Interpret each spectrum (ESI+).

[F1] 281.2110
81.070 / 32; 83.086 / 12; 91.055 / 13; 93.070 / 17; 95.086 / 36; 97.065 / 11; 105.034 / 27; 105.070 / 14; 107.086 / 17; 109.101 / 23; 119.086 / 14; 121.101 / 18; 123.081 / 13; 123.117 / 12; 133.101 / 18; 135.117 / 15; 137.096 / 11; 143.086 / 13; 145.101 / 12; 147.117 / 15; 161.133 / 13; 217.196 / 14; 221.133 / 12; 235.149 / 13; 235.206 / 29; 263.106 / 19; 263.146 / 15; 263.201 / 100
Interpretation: Ion formula C17H29O3+; adduct and structure open. Confidence 1.00. RT 592 s.
Fragment ions: 81.070 C6H9+ | 83.086 C6H11+ loss of C11H18O3 | 91.055 C7H7+ loss of C10H22O3 | 93.070 C7H9+ loss of C10H20O3 | 95.086 C7H11+ loss of C10H18O3 | 97.065 C6H9O+ loss of C11H20O2 | 105.034 C7H5O+ loss of C10H24O2 | 105.070 C8H9+ loss of C9H20O3 | 107.086 C8H11+ loss of C9H18O3 | 109.101 C8H13+ loss of C9H16O3 | 119.086 C9H11+ loss of C8H18O3 | 121.101 C9H13+ loss of C8H16O3 | 123.081 C8H11O+ loss of C9H18O2 | 123.117 C9H15+ loss of C8H14O3 | 135.117 C10H15+ loss of C7H14O3 | 137.096 C9H13O+ loss of C8H16O2 | 143.086 C11H11+ loss of C6H18O3 | 147.117 C11H15+ loss of C6H14O3 | 161.133 C12H17+ loss of C5H12O3 | 217.196 C16H25+ loss of CH2O2 + H2O | 235.206 C16H27O+ loss of CH2O2 | 263.201 C17H27O2+ loss of H2O

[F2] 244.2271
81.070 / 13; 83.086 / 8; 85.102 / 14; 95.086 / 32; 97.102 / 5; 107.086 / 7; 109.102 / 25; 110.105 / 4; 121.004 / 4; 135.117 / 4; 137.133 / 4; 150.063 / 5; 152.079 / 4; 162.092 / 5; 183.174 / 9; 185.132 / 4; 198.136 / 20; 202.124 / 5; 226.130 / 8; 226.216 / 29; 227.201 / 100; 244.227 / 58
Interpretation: Ion formula C14H30NO2+; adduct and structure open. Confidence 1.00. RT 593 s.
Fragment ions: 81.070 C6H9+ loss of C8H21NO2 | 83.086 C6H11+ loss of C8H19NO2 | 85.102 C6H13+ loss of C8H17NO2 | 95.086 C7H11+ loss of C7H19NO2 | 97.102 C7H13+ loss of C7H17NO2 | 107.086 C8H11+ loss of C6H19NO2 | 109.102 C8H13+ loss of C6H17NO2 | 183.174 C12H23O+ loss of C2H7NO | 227.201 C14H27O2+ loss of NH3 | 244.227 C14H30NO2+ (precursor)

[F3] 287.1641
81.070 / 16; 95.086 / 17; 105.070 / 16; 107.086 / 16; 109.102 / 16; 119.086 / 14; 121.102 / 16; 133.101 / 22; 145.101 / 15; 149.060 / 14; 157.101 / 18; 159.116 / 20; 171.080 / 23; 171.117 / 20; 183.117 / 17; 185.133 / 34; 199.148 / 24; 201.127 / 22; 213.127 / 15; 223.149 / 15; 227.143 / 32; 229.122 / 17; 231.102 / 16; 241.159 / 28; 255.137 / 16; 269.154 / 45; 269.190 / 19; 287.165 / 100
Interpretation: Ion formula C18H23O3+; adduct and structure open. Confidence 1.00. RT 594 s.
Fragment ions: 81.070 C6H9+ | 95.086 C7H11+ loss of C11H12O3 | 105.070 C8H9+ loss of C10H14O3 | 107.086 C8H11+ loss of C10H12O3 | 109.102 C8H13+ loss of C10H10O3 | 119.086 C9H11+ loss of C9H12O3 | 121.102 C9H13+ loss of C9H10O3 | 149.060 C9H9O2+ loss of C9H14O | 159.116 C12H15+ loss of C6H8O3 | 171.117 C13H15+ loss of C5H8O3 | 183.117 C14H15+ loss of C4H8O3 | 185.133 C14H17+ loss of C4H6O3 | 199.148 C15H19+ loss of C3H4O3 | 201.127 C14H17O+ loss of C4H6O2 | 223.149 C17H19+ loss of CH2O2 + H2O | 227.143 C16H19O+ loss of C2H4O2 | 231.102 C14H15O3+ loss of C4H8 | 241.159 C17H21O+ loss of CH2O2 | 269.154 C18H21O2+ loss of H2O | 287.165 C18H23O3+ (precursor)

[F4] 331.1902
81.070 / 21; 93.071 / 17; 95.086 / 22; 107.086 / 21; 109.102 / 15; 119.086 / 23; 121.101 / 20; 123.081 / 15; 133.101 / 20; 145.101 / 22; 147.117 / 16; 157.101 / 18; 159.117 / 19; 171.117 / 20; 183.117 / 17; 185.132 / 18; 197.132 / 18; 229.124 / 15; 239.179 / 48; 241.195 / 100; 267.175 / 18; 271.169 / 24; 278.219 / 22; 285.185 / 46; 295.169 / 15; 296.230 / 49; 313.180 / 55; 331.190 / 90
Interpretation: Ion formula C20H27O4+; adduct and structure open. Confidence 1.00. RT 595 s.
Fragment ions: 81.070 C6H9+ | 93.071 C7H9+ | 95.086 C7H11+ | 107.086 C8H11+ | 109.102 C8H13+ | 119.086 C9H11+ | 121.101 C9H13+ | 123.081 C8H11O+ | 147.117 C11H15+ loss of C9H12O4 | 159.117 C12H15+ loss of C8H12O4 | 171.117 C13H15+ loss of C7H12O4 | 183.117 C14H15+ loss of C6H12O4 | 197.132 C15H17+ loss of C5H10O4 | 229.124 C15H17O2+ loss of C5H10O2 | 241.195 C18H25+ loss of C2H2O4 | 267.175 C19H23O+ loss of CH2O2 + H2O | 331.190 C20H27O4+ (precursor)

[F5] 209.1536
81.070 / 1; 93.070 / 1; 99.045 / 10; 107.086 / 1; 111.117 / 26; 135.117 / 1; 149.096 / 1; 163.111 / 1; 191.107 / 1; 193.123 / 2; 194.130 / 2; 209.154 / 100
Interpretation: Ion formula C13H21O2+; adduct and structure open. Confidence 1.00. RT 595 s.
Fragment ions: 99.045 C5H7O2+ loss of C8H14 | 107.086 C8H11+ loss of C5H10O2 | 111.117 C8H15+ loss of C5H6O2 | 149.096 C10H13O+ loss of C3H8O | 193.123 C12H17O2+ loss of CH4 | 209.154 C13H21O2+ (precursor)

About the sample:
Source given for the study: environmental samples
MS platform: Q Exactive
Preparation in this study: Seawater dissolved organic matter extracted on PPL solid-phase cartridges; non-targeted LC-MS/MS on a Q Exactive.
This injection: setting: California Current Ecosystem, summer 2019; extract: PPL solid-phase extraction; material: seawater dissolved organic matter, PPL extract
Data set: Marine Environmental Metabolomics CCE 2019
